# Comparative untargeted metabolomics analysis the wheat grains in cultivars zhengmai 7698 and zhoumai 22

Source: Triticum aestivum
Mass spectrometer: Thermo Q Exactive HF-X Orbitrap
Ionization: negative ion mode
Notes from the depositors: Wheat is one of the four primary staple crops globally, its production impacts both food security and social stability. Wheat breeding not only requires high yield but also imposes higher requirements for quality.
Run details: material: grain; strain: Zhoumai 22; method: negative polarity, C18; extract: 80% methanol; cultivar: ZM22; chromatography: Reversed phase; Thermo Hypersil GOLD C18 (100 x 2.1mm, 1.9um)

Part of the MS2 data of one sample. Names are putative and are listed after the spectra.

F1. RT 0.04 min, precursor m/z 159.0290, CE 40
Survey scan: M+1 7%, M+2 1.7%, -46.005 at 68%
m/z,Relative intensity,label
55.018,4,C3H3O-
57.034,6,C3H5O-
59.013,16,C2H3O2-
68.997,11,C3HO2- loss of C3H6O3
69.033,12,C4H5O- loss of C2H2O4
71.013,29,C3H3O2- loss of C3H4O3
72.992,13,C2HO3- loss of C4H6O2
73.028,48,C3H5O2- loss of C3H2O3
75.008,9,C2H3O3- loss of C4H4O2
79.018,3,C5H3O- loss of CH4O4
83.013,4,C4H3O2- loss of C2H4O3
85.028,22,C4H5O2- loss of C2H2O3
87.008,22,C3H3O3- loss of C3H4O2
95.013,3,C5H3O2- loss of CH2O2 + H2O
97.028,28,C5H5O2- loss of CH2O3
97.065,3,
99.008,65,C4H3O3- loss of C2H4O2
101.023,23,C4H5O3- loss of C2H2O2
111.008,29,C5H3O3- loss of CH4O2
113.023,15,C5H5O3- loss of CH2O2
113.097,3,
115.004,5,C4H3O4- loss of C2H4O
117.019,4,C4H5O4- loss of C2H2O
123.008,3,
129.018,38,C5H5O4- loss of CH2O
131.034,7,C5H7O4- loss of CO
141.019,8,C6H5O4- loss of H2O
159.029,100,C6H7O5- (precursor)
F2. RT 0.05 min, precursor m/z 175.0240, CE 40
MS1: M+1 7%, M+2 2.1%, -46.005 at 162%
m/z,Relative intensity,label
55.018,7,C3H3O-
57.034,3,
59.013,33,C2H3O2-
68.997,6,C3HO2-
71.013,44,C3H3O2-
72.992,36,C2HO3-
73.028,23,C3H5O2-
75.008,33,C2H3O3-
83.013,6,C4H3O2- loss of C2H4O4
85.028,19,C4H5O2- loss of C2H2O4
87.008,83,C3H3O3- loss of C3H4O3
89.024,7,C3H5O3- loss of C3H2O3
95.013,6,C5H3O2- loss of CH4O4
99.008,29,C4H3O3- loss of C2H4O3
101.024,12,C4H5O3- loss of C2H2O3
103.003,6,C3H3O4- loss of C3H4O2
111.008,6,C5H3O3- loss of CH2O2 + H2O
112.989,5,
113.023,18,C5H5O3- loss of CH2O3
115.003,100,C4H3O4- loss of C2H4O2
117.018,14,C4H5O4- loss of C2H2O2
124.030,3,
127.002,18,C5H3O4- loss of CH4O2
129.020,9,
131.035,6,C5H7O4- loss of CO2
139.004,6,
145.015,11,
147.031,7,
157.015,12,
175.024,67,C6H7O6- (precursor)
F3. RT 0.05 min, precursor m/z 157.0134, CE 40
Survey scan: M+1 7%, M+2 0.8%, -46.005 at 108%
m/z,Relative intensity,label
55.018,9,C3H3O-
57.033,19,C3H5O- loss of C3O4
59.013,16,C2H3O2- loss of C4H2O3
67.018,4,C4H3O- loss of C2H2O4
68.997,30,C3HO2- loss of C3H4O3
69.034,8,C4H5O- loss of C2O4
71.013,37,C3H3O2- loss of C3H2O3
72.993,8,C2HO3- loss of C4H4O2
73.028,13,C3H5O2- loss of C3O3
83.013,17,C4H3O2- loss of C2H2O3
85.028,33,C4H5O2- loss of C2O3
87.008,42,C3H3O3- loss of C3H2O2
95.013,14,C5H3O2- loss of CH2O3
95.050,6,
96.992,20,C4HO3- loss of C2H4O2
97.066,4,
99.008,34,C4H3O3- loss of C2H2O2
99.045,3,
101.024,4,C4H5O3- loss of C2O2
111.008,49,C5H3O3- loss of CH2O2
111.081,3,
113.017,3,
113.025,11,
113.060,7,
113.097,9,
115.003,19,C4H3O4- loss of C2H2O
125.024,4,
127.003,100,C5H3O4- loss of CH2O
129.018,20,C5H5O4- loss of CO
139.003,53,
139.077,5,
157.014,74,C6H5O5- (precursor)
F4. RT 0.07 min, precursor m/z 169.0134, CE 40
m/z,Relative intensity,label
57.034,7,
65.002,29,C4HO-
69.034,9,C4H5O- loss of C3O4
71.013,12,C3H3O2- loss of C4H2O3
81.034,6,C5H5O- loss of C2O4
83.050,7,
84.021,6,
85.029,14,C4H5O2- loss of C3O3
97.028,100,C5H5O2- loss of C2O3
97.065,11,
98.001,7,
98.095,5,
99.008,7,C4H3O3- loss of C3H2O2
107.050,7,
109.029,6,
123.081,6,
125.025,14,C6H5O3- loss of CO2
125.061,18,
125.096,26,
125.996,20,
126.019,7,
137.025,6,
139.004,12,
141.019,29,C6H5O4- loss of CO
141.091,31,
151.041,6,
151.113,10,
153.992,24,
154.025,22,
169.014,87,C7H5O5- (precursor)
F5. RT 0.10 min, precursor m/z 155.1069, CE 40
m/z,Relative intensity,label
55.018,27,C3H3O-
57.034,14,C3H5O- loss of C6H10O
58.005,6,
59.013,7,C2H3O2- loss of C7H12
67.018,5,C4H3O- loss of C5H12O
68.997,8,C3HO2- loss of C6H14
71.013,17,C3H3O2- loss of C6H12
71.050,12,C4H7O- loss of C5H8O
80.026,8,C5H4O-•
81.034,8,C5H5O- loss of C4H10O
83.013,26,C4H3O2- loss of C5H12
83.050,16,C5H7O- loss of C4H8O
84.020,69,
85.028,19,C4H5O2- loss of C5H10
95.014,13,
96.993,5,
97.029,7,C5H5O2- loss of C4H10
99.008,17,
99.045,8,C5H7O2- loss of C4H8
109.029,7,
111.009,14,
111.044,25,C6H7O2- loss of C3H8
111.081,10,C7H11O- loss of C2H4O
113.024,7,
113.060,11,C6H9O2- loss of C3H6
123.009,11,
125.024,6,
127.003,41,
127.040,11,
127.077,7,C7H11O2- loss of C2H4
127.112,24,C8H15O- loss of CO
137.025,12,
137.061,8,
137.096,59,C9H13O- loss of H2O
140.011,9,
155.107,100,C9H15O2- (precursor)
F6. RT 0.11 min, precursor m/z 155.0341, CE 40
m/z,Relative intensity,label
55.015,8,
55.018,31,C3H3O-
57.034,10,C3H5O- loss of C4H2O3
59.013,7,C2H3O2- loss of C5H4O2
68.998,7,C3HO2- loss of C4H6O2
71.013,22,C3H3O2- loss of C4H4O2
71.049,13,C4H7O- loss of C3O3
80.026,11,C5H4O-•
83.013,30,C4H3O2- loss of C3H4O2
83.049,26,C5H7O- loss of C2O3
84.021,100,
85.029,26,C4H5O2- loss of C3H2O2
95.014,15,C5H3O2- loss of C2H4O2
97.029,9,C5H5O2- loss of C2H2O2
99.008,27,C4H3O3- loss of C3H4O
99.045,15,C5H7O2- loss of C2O2
109.029,10,C6H5O2- loss of CH2O2
111.009,14,C5H3O3- loss of C2H4O
111.044,31,C6H7O2- loss of CO2
111.082,20,
112.016,8,
113.024,8,C5H5O3- loss of C2H2O
123.009,22,
124.988,7,
125.025,8,C6H5O3- loss of CH2O
125.097,11,
127.003,52,C5H3O4- loss of C2H4
127.040,16,
127.051,9,
127.076,9,
127.112,28,
137.025,17,
137.061,14,
137.096,85,
140.011,10,C6H4O4-•
155.034,80,C7H7O4- (precursor)
F7. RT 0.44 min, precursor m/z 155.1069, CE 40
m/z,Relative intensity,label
55.018,22,C3H3O-
57.034,9,C3H5O- loss of C6H10O
68.998,7,C3HO2- loss of C6H14
69.034,6,C4H5O- loss of C5H10O
71.013,14,C3H3O2- loss of C6H12
80.026,9,C5H4O-•
83.014,16,C4H3O2- loss of C5H12
83.050,15,C5H7O- loss of C4H8O
84.021,68,
85.029,14,C4H5O2- loss of C5H10
93.034,5,C6H5O- loss of C3H10O
95.014,13,
95.050,4,C6H7O- loss of C3H8O
99.009,13,
99.045,6,C5H7O2- loss of C4H8
99.081,7,C6H11O- loss of C3H4O
109.030,6,
111.009,11,
111.044,20,C6H7O2- loss of C3H8
111.082,12,C7H11O- loss of C2H4O
112.016,7,
113.024,5,
113.061,8,C6H9O2- loss of C3H6
123.009,14,
125.097,5,
127.003,30,
127.040,8,
127.077,5,
127.112,23,C8H15O- loss of CO
137.024,9,
137.061,7,
137.096,70,C9H13O- loss of H2O
155.107,100,C9H15O2- (precursor)
F8. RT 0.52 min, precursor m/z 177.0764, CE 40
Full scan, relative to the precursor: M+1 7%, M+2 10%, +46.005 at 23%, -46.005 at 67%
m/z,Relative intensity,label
57.033,8,C3H5O-
59.013,19,C2H3O2-
69.033,3,C4H5O-
71.013,8,C3H3O2-
71.049,9,C4H7O-
73.028,25,C3H5O2-
75.008,4,C2H3O3-
78.918,2,
83.049,5,C5H7O- loss of C2H6O4
85.028,11,C4H5O2- loss of C3H8O3
85.065,4,C5H9O- loss of C2H4O4
87.008,4,C3H3O3- loss of C4H10O2
87.044,21,C4H7O2- loss of C3H6O3
89.024,4,C3H5O3- loss of C4H8O2
97.029,3,C5H5O2- loss of C2H8O3
97.065,10,C6H9O- loss of CH4O4
99.044,11,C5H7O2- loss of C2H6O3
101.024,3,C4H5O3- loss of C3H8O2
101.060,19,C5H9O2- loss of C2H4O3
103.003,4,C3H3O4- loss of C4H10O
103.039,6,C4H7O3- loss of C3H6O2
111.044,4,C6H7O2- loss of CH6O3
115.039,7,C5H7O3- loss of C2H6O2
115.075,6,C6H11O2- loss of CH2O3
117.055,17,C5H9O3- loss of C2H4O2
129.055,24,C6H9O3- loss of CH4O2
131.070,4,C6H11O3- loss of CH2O2
133.008,4,
141.055,8,C7H9O3- loss of 2 H2O
147.065,23,C6H11O4- loss of CH2O
148.966,2,
149.060,4,
159.031,3,
159.066,31,C7H11O4- loss of H2O
162.032,6,
177.076,100,C7H13O5- (precursor)
F9. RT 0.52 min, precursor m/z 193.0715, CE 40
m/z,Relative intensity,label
57.033,14,C3H5O-
59.013,57,C2H3O2-
69.033,9,C4H5O-
71.013,24,C3H3O2-
71.049,10,C4H7O-
73.028,92,C3H5O2-
83.049,23,C5H7O-
85.028,18,C4H5O2-
87.044,65,C4H7O2-
89.023,16,C3H5O3-
90.933,9,
95.049,12,C6H7O- loss of CH6O5
97.065,17,C6H9O- loss of CH4O5
99.044,12,C5H7O2- loss of C2H6O4
101.023,12,C4H5O3- loss of C3H8O3
101.060,27,C5H9O2- loss of C2H4O4
103.039,17,C4H7O3- loss of C3H6O3
109.065,17,
113.060,11,C6H9O2- loss of CH4O4
115.039,18,C5H7O3- loss of C2H6O3
115.075,19,C6H11O2- loss of CH2O4
117.055,18,C5H9O3- loss of C2H4O3
127.075,13,
131.070,13,C6H11O3- loss of CH2O3
133.050,11,C5H9O4- loss of C2H4O2
145.050,20,C6H9O4- loss of CH4O2
145.086,9,
149.004,12,
149.060,9,
161.081,13,
163.078,8,
175.062,19,
175.078,8,
175.099,28,
178.026,14,
193.074,100,
F10. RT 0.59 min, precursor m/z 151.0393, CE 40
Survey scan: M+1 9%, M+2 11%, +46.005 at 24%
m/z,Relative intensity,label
59.013,4,C2H3O2- loss of C6H4O
63.002,4,
71.013,6,C3H3O2- loss of C5H4O
89.023,6,
92.026,2,
93.034,5,C6H5O- loss of C2H2O2
95.013,3,C5H3O2- loss of C3H4O
95.050,3,C6H7O- loss of C2O2
101.023,6,C4H5O3- loss of C4H2
106.992,22,
107.049,26,C7H7O- loss of CO2
108.021,4,
109.029,2,
121.029,2,C7H5O2- loss of CH2O
122.950,6,
123.009,4,
123.044,21,C7H7O2- loss of CO
132.905,2,
133.029,2,C8H5O2- loss of H2O
136.016,51,C7H4O3-•
149.025,2,
151.039,100,C8H7O3- (precursor)
F11. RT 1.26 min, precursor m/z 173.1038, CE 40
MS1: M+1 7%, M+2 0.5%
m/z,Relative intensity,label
96.968,5,
131.081,100,C5H11N2O2- loss of CH2N2
156.077,4,C6H10N3O2- loss of NH3
173.104,13,C6H13N4O2- (precursor)
F12. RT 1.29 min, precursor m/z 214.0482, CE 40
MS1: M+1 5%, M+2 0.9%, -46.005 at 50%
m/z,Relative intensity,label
78.958,78,O3P-
140.011,85,C2H7NO4P- loss of C3H6O2
152.995,24,C3H6O5P- loss of C2H7NO
214.048,100,C5H13NO6P- (precursor)
F13. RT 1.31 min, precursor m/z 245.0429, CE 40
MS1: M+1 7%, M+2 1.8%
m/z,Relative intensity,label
78.958,54,O3P-
96.968,5,H2O4P-
108.901,3,
152.995,67,C3H6O5P- loss of C3H8O3
171.005,31,C3H8O6P- loss of C3H6O2
245.043,100,C6H14O8P- (precursor)
F14. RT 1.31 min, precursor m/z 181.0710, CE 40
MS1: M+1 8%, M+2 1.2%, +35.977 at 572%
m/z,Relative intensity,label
55.018,3,C3H3O-
57.034,2,C3H5O-
59.013,37,C2H3O2-
71.013,40,C3H3O2-
73.028,10,C3H5O2-
83.013,4,C4H3O2- loss of C2H10O4
85.028,10,C4H5O2- loss of C2H8O4
87.008,2,C3H3O3- loss of C3H10O3
89.023,40,C3H5O3- loss of C3H8O3
96.968,4,
97.029,2,C5H5O2- loss of CH8O4
101.023,47,C4H5O3- loss of C2H8O3
113.023,5,C5H5O3- loss of CH8O3
115.039,3,C5H7O3- loss of CH6O3
119.034,11,C4H7O4- loss of C2H6O2
131.034,4,C5H7O4- loss of CH6O2
145.061,3,
149.045,2,C5H9O5- loss of CH4O
163.060,15,C6H11O5- loss of H2O
181.071,100,C6H13O6- (precursor)
F15. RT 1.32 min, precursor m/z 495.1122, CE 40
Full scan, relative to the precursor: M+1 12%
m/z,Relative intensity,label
55.012,3,
59.013,3,
78.958,90,O3P-
96.968,22,H2O4P-
110.899,5,
150.979,31,C3H4O5P-
152.995,75,C3H6O5P-
171.006,37,C3H8O6P-
216.224,22,
241.015,6,
300.984,7,
315.049,19,
402.714,3,
421.075,33,
495.112,100,C15H28O16P- (precursor)
F16. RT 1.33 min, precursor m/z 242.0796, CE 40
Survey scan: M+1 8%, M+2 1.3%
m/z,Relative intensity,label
78.958,98,O3P-
152.995,19,C3H6O5P- loss of C4H11NO
168.042,54,C4H11NO4P- loss of C3H6O2
171.006,4,C3H8O6P- loss of C4H9N
242.080,100,C7H17NO6P- (precursor)
F17. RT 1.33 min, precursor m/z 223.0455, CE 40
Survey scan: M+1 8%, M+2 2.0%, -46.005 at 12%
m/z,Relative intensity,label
57.033,2,
59.013,1,
71.013,2,C3H3O2-
72.992,16,C2HO3-
75.008,3,C2H3O3-
81.033,8,C5H5O-
85.028,12,C4H5O2-
87.008,2,C3H3O3-
99.008,9,C4H3O3-
113.023,5,C5H5O3-
117.018,3,C4H5O4-
125.023,37,C6H5O3- loss of CH6O5
129.018,42,C5H5O4- loss of C2H6O4
143.034,5,C6H7O4- loss of CH4O4
147.029,19,C5H7O5- loss of C2H4O3
161.045,2,
165.040,2,
169.014,1,
205.035,26,C7H9O7- loss of H2O
223.046,100,C7H11O8- (precursor)
F18. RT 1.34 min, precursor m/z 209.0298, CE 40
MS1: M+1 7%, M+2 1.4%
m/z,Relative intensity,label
57.033,14,C3H5O-
59.013,14,C2H3O2- acetate or sugar cross-ring ion
71.013,17,C3H3O2-
72.992,5,C2HO3-
75.008,4,C2H3O3-
85.028,100,C4H5O2-
87.008,5,C3H3O3-
89.023,9,C3H5O3-
103.002,3,C3H3O4-
111.008,5,
129.018,13,C5H5O4- loss of CH4O4
133.013,12,C4H5O5- (*C(O)C(O)C(O)C(=O)O)
147.029,6,C5H7O5- loss of CH2O3
191.019,44,C6H7O7- loss of H2O
191.056,4,
209.030,62,C6H9O8- (precursor)

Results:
F1 (159.0290): Composition C6H7O5-; not identified further.
F2 (175.0240): Composition C6H7O6-; not identified further. Class: Dihydrofurans.
F3 (157.0134): Composition C6H5O5-; not identified further.
F4 (169.0134): Composition C7H5O5-; not identified further.
F5 (155.1069): Composition C9H15O2-; not identified further.
F6 (155.0341): Composition C7H7O4-; not identified further.
F7 (155.1069): Composition C9H15O2-; not identified further.
F8 (177.0764): Composition C7H13O5-; not identified further.
F9 (193.0715): Composition C7H13O6-; not identified further.
F10 (151.0393): C8H7O3-; most likely C8H8O3 as [M-H]-. No structure assigned.
F11 (173.1038): Composition C6H13N4O2-; not identified further. Class: Carboxylic acids and derivatives.
F12 (214.0482): Composition C5H13NO6P-; not identified further. Class: Glycerophospholipids.
F13 (245.0429): Composition C6H14O8P-; not identified further.
F14 (181.0710): [M-H]- of C6H14O6. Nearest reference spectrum Mannitol, OCC(O)C(O)C(O)C(O)CO; the fit is partial, so an isomer is as likely.
F15 (495.1122): Composition C15H28O16P-; not identified further.
F16 (242.0796): Composition C7H17NO6P-; not identified further.
F17 (223.0455): Composition C7H11O8-; not identified further.
F18 (209.0298): [M-H]-, C6H10O8, O=C(O)C(O)C(O)C(O)C(O)C(=O)O, Mucic acid [level 2]
